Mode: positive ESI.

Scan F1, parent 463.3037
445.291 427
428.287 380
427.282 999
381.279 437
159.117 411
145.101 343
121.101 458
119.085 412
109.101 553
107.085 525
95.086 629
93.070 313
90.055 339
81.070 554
Fragments: 427.282 C27H39O4+, 109.101 C8H13+, 95.086 C7H11+, 81.070 C6H9+. Composition C27H43O6+; not identified further. RT 231 s.

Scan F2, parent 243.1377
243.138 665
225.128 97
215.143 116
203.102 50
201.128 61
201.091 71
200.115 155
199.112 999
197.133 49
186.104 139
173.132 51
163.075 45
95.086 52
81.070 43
Main product ions: 215.143 C15H19O+, 199.112 C14H15O+. Composition C16H19O2+; not identified further. RT 228 s.

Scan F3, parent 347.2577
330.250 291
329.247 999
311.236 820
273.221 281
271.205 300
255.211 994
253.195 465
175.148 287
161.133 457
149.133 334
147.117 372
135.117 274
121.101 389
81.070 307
Peaks explained: 329.247 C22H33O2+, 255.211 C19H27+. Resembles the [M+H-H2O]+ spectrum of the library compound (CC(C=CC(=O)O)C1CCC2C3CCC4CC(O)CCC4(C)C3CC(O)C12C, m/z 373.2737); the precursor differs by -C2H2. That gives C22H35O3+. Treat the relationship as a lead only. RT 232 s.

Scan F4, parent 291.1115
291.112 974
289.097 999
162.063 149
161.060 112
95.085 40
Not annotated. RT 225 s.

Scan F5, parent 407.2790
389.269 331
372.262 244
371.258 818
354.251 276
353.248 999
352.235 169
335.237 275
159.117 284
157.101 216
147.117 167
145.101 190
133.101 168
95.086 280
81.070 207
Likely formula C24H38O5 ([M+H]+, ion C24H39O5+). Class: Steroids and steroid derivatives. RT 228 s.

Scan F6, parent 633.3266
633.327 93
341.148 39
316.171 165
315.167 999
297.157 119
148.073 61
No confident match or formula. RT 233 s.

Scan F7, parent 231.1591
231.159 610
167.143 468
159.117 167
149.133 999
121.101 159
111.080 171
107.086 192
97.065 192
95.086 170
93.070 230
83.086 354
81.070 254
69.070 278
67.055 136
Main product ions: 167.143 C11H19O+, 149.133 C11H17+, 83.086 C6H11+. Composition C12H23O4+; not identified further. Class: Fatty Acyls. RT 235 s.

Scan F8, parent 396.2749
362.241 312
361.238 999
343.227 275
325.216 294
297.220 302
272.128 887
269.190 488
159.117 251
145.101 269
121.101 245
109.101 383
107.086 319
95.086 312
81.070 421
Assigned ions: 361.238 C22H33O4+, 269.190 C19H25O+, 109.101 C8H13+, 81.070 C6H9+. Likely formula C22H34O5 ([M+NH4]+, ion C22H38NO5+). RT 223 s.

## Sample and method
Organism: Rattus norvegicus
Instrument: Q Exactive
Study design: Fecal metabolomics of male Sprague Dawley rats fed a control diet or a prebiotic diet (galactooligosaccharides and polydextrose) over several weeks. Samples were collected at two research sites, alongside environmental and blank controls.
Material: feces
Dataset: ONR RatStudy
